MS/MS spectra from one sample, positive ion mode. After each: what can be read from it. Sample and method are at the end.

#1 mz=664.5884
strong (>30%): 339.289 [C21H39O3+] 622.614 629.551 [C41H73O4+ loss of H2O + NH3] 640.625 664.598
medium (5-30%): 264.269 [C18H34N+] 282.279 [C18H36NO+] 300.289 [C18H38NO2+] 337.275 [C21H37O3+] 365.305 [C23H41O3+] 367.320 [C23H43O3+] 604.600 646.614 647.557 [C41H75O5+ loss of NH3]
weak (<5%): 135.116 263.236 265.252 273.255 291.269 318.306 340.359 495.263 496.267 552.329 553.462 605.566 608.396 628.604
-> Level 3: DG 38:3 | C41H74O5 | [M+NH4]+. RT = 8.3 min

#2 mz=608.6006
strong (>30%): 476.419 569.435 590.587 [C39H76NO2+ loss of H2O]
medium (5-30%): 236.237 [C16H30N+] 250.253 [C17H32N+] 264.269 [C18H34N+] 419.357 420.355 475.417 549.508 572.575 [C39H74NO+ loss of 2 H2O] 608.598 [C39H78NO3+ (precursor)]
weak (<5%): 53.052 163.115 238.252 252.269 268.262 [C17H34NO+] 282.280 [C18H36NO+] 320.326 320.344 369.351 383.376 418.037 532.479 560.578 569.379
-> Likely formula C39H77NO3 ([M+H]+, ion C39H78NO3+). Class: Sphingolipids. (p = 0.91). RT = 8.3 min

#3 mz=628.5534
strong (>30%): 149.024 [C8H5O3+] 383.315 [C23H43O4+] 391.285 413.263 436.344 467.411 [C29H55O4+] 628.553 [C37H74NO6+ (precursor)]
medium (5-30%): 100.111 [C6H14N+] 167.035 [C8H7O4+] 279.159 [C16H23O4+] 355.284 [C21H39O4+] 411.346 [C25H47O4+] 439.375 [C27H51O4+] 495.450 523.471 [C33H63O4+]
weak (<5%): 59.062 109.113 127.110 149.062 238.151 259.128 301.139 353.001 359.248 369.361 436.271
-> Lipid: TG 34:0 (C37H70O6, [M+NH4]+). RT = 8.4 min

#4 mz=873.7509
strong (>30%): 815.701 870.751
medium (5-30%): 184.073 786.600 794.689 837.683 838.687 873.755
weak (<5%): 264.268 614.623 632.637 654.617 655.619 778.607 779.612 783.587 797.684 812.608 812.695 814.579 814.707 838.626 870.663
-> Not annotated. RT = 8.4 min

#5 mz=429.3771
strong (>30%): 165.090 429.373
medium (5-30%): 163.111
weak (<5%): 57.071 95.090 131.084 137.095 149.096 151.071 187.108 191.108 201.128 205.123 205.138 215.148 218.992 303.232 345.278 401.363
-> No annotation. RT = 8.4 min

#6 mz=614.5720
strong (>30%): 579.535 [C37H71O4+ loss of H2O + NH3] 591.396
medium (5-30%): 313.273 [C19H37O3+] 327.290 [C20H39O3+] 341.305 [C21H41O3+] 614.571 [C37H76NO5+ (precursor)]
weak (<5%): 347.175 385.233 577.710 597.553
-> Level 3: DG 34:0 | C37H72O5 | [M+NH4]+. RT = 8.5 min

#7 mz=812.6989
strong (>30%): 632.636 [C42H82NO2+] 794.691 [C48H92NO7+ loss of H2O] 802.673 812.696 [C48H94NO8+ (precursor)]
medium (5-30%): 184.073 264.270 [C18H34N+] 614.625 [C42H80NO+] 650.646 [C42H84NO3+] 671.633 [C45H83O3+]
weak (<5%): 185.076 252.269 282.281 602.624 616.641 670.626 753.542
-> Likely formula C48H93NO8 ([M+H]+, ion C48H94NO8+). (p = 0.98). RT = 8.5 min

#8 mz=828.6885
strong (>30%): 794.690 828.687 [C48H95NO7P+ (precursor)]
medium (5-30%): 184.073 [C5H15NO4P+] 264.269 [C18H34N+] 632.634 [C42H82NO2+] 671.633 [C45H83O3+] 812.619 812.691
weak (<5%): 185.076 252.269 282.276 602.624 607.574 614.625 [C42H80NO+] 616.642 [C42H82NO+] 645.488 [C36H70O7P+] 650.650 670.627 768.582 769.487 802.670 811.624 826.029
-> [M+H]+ of PC O-40:2, C48H94NO7P (rule-based lipid annotation). Only the total of carbons and double bonds is known. RT = 8.5 min

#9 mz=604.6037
strong (>30%): 264.270 [C18H34N+] 478.389 604.604 [C40H78NO2+ (precursor)]
medium (5-30%): 282.277 [C18H36NO+] 391.287 586.594 [C40H76NO+ loss of H2O]
weak (<5%): 67.055 236.233 250.254 250.270 252.270 [C17H34N+] 254.247 340.359 436.339 449.335 449.359 449.378 478.353 574.595 [C39H76NO+ loss of CH2O] 586.621
-> Ion formula probably C40H78NO2+. (p = 0.52). RT = 8.5 min

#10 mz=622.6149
strong (>30%): 264.269 [C18H34N+] 604.604 [C40H78NO2+ loss of H2O]
medium (5-30%): 282.280 [C18H36NO+] 586.593 [C40H76NO+ loss of 2 H2O] 622.614 [C40H80NO3+ (precursor)]
weak (<5%): 236.236 250.253 252.268 340.358 574.595
-> Level 3: Cer 18:1;O2/22:0 | C40H79NO3 | [M+H]+. Double-bond positions are not determined. RT = 8.5 min

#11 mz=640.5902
strong (>30%): 264.269 [C18H34N+] 339.289 [C21H39O3+] 341.307 [C21H41O3+] 605.551 [C39H73O4+ loss of H2O + NH3] 630.620 640.591 [C39H78NO5+ (precursor)]
medium (5-30%): 282.279 [C18H36NO+] 604.600 612.609 623.558 [C39H75O5+ loss of NH3]
weak (<5%): 247.242 252.267 265.254 267.273 338.234 341.338 369.343 586.582 600.600 605.511 622.609 630.486
-> Ion formula C39H78NO5+; adduct and structure open. Class: Glycerolipids. (p = 1.00). RT = 8.6 min

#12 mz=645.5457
strong (>30%): 605.549 645.547 [C39H74NaO5+ (precursor)]
medium (5-30%): 339.289 341.306 [C21H41O3+] 604.604 630.621 640.590
weak (<5%): 135.115 264.269 265.250 267.269 285.278 587.608 612.608 622.609 623.542 623.568 630.569 640.419 643.508 643.544
-> Likely formula C39H74O5 ([M+Na]+, ion C39H74NaO5+). Class: Glycerolipids. (p = 0.98). RT = 8.6 min

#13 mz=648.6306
strong (>30%): 264.269 [C18H34N+] 630.620 [C42H80NO2+ loss of H2O]
medium (5-30%): 282.280 [C18H36NO+] 612.610 [C42H78NO+ loss of 2 H2O] 645.600 648.630 [C42H82NO3+ (precursor)]
weak (<5%): 252.269 600.609 605.555 645.547
-> ceramide; Cer 18:1;O2/24:1; C42H81NO3; [M+H]+. RT = 8.6 min

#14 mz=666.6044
strong (>30%): 339.291 [C21H39O3+] 367.322 [C23H43O3+] 534.523 [C35H68NO2+] 631.564 [C41H75O4+ loss of H2O + NH3] 666.604 [C41H80NO5+ (precursor)]
medium (5-30%): 264.266 516.513 [C35H66NO+] 517.426 648.639 649.575 [C41H77O5+ loss of NH3]
weak (<5%): 265.260 293.281 294.278 311.295 341.299 363.164 365.313 368.392 369.335 [C23H45O3+] 391.281 475.305 492.411 516.544 534.349 534.399 534.567 621.322 664.541
-> Ion formula C41H80NO5+; adduct and structure open. Class: Glycerolipids. (p = 1.00). RT = 8.6 min

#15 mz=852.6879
strong (>30%): 852.690 [C50H95NO7P+ (precursor)]
medium (5-30%): 184.073 [C5H15NO4P+] 834.603 844.678
weak (<5%): 243.078 351.137 669.635 786.599 792.626 793.626 827.670 833.599 834.679 [C50H93NO6P+ loss of H2O] 835.676 837.699 844.604 849.952
-> ether phosphatidylcholine; PC O-42:4; C50H94NO7P; [M+H]+. RT = 8.6 min

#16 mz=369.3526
strong (>30%): 369.349 [C27H45+ (precursor)]
medium (5-30%): 133.099 135.116 [C10H15+] 147.117 [C11H15+] 149.133 [C11H17+] 161.131 [C12H17+] 161.141 163.148 [C12H19+] 243.212 [C18H27+]
weak (<5%): 71.082 81.070 [C6H9+] 101.058 109.099 119.083 121.099 123.117 [C9H15+] 165.163 [C12H21+] 173.130 175.146 187.150 189.161 201.165 [C15H21+] 203.179 [C15H23+] 215.179 [C16H23+] 219.205 233.227 [C17H29+] 287.275 [C21H35+ loss of C6H10] 352.242
-> Ion formula C27H45+; adduct and structure open. Class: Steroids and steroid derivatives. Possibly formed in the source. (p = 0.99). RT = 8.6 min

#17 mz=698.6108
strong (>30%): 369.353 [C27H45+] 429.375 [C29H49O2+] 698.608 [C45H80NO4+ (precursor)]
medium (5-30%): 165.089 277.216 [C18H29O2+] 295.230 413.269 663.570 [C45H75O3+ loss of H2O + NH3]
weak (<5%): 135.116 147.118 161.133 163.112 163.145 175.146 203.183 205.122 215.179 243.209 273.254 282.279 287.279 303.229 367.343 383.339 411.366 429.237 680.641 681.593
-> Likely formula C45H76O4 ([M+NH4]+, ion C45H80NO4+). Class: Steroids and steroid derivatives. (p = 0.92). RT = 8.6 min

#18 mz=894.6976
strong (>30%): 894.697 [C52H97NO8P+ (precursor)]
medium (5-30%): 184.073 [C5H15NO4P+] 848.697
weak (<5%): 836.617 [C48H87NO8P+ loss of C4H10] 848.558 891.827
-> Lipid: PC 44:4 (C52H96NO8P, [M+H]+). RT = 8.7 min

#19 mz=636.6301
strong (>30%): 264.269 [C18H34N+] 618.620 [C41H80NO2+ loss of H2O]
medium (5-30%): 600.610 [C41H78NO+ loss of 2 H2O] 636.631 [C41H82NO3+ (precursor)]
weak (<5%): 250.252 252.268 282.280 [C18H36NO+] 354.375 588.610
-> Fragments are those of a ceramide. Mass fits Cer 18:1;O2/23:0, C41H81NO3, as [M+H]+. RT = 8.8 min

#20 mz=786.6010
strong (>30%): 786.603 [C44H85NO8P+ (precursor)]
medium (5-30%): 184.073 [C5H15NO4P+] 727.565 [C42H80O7P+ loss of C2H5NO]
weak (<5%): 339.290 [C21H39O3+] 359.221 369.353 [C27H45+] 645.617 746.551 746.608
-> Fragments are those of a phosphatidylcholine. Mass fits PC 36:2, C44H84NO8P, as [M+H]+. Only the total of carbons and double bonds is known. RT = 8.8 min

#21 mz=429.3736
strong (>30%): 429.373 [C29H49O2+ (precursor)]
medium (5-30%): 165.090 [C10H13O2+]
weak (<5%): 57.074 137.096 [C9H13O+] 139.073 149.095 [C10H13O+] 163.112 [C11H15O+] 175.110 177.090 [C11H13O2+] 187.110 189.127 190.099 191.105 201.127 205.122 [C13H17O2+] 219.137 [C14H19O2+] 233.153 247.174 261.187 275.199 289.216 [C19H29O2+] 303.230 [C20H31O2+] 317.251 373.311 [C25H41O2+ loss of C4H8] 383.332 [C27H43O+ loss of C2H6O] 387.362 401.344 [C27H45O2+ loss of C2H4] 411.362 [C29H47O+ loss of H2O]
-> Ion formula C29H49O2+; adduct and structure open. (p = 0.99). RT = 8.8 min

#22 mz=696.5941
strong (>30%): 369.353 [C27H45+]
medium (5-30%): 293.212 [C18H29O3+] 311.222 [C18H31O4+] 581.543 679.565 [C45H75O4+ loss of NH3] 696.593 [C45H78NO4+ (precursor)]
weak (<5%): 135.117 147.116 161.132 175.148 243.211 259.242 287.274
-> Likely formula C45H74O4 ([M+NH4]+, ion C45H78NO4+). Class: Steroids and steroid derivatives. (p = 0.99). RT = 8.8 min

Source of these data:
Species: Mus musculus
Sample metadata: material: plasma; treatment: maternal control diet plus BPA; time: 10 months
Study: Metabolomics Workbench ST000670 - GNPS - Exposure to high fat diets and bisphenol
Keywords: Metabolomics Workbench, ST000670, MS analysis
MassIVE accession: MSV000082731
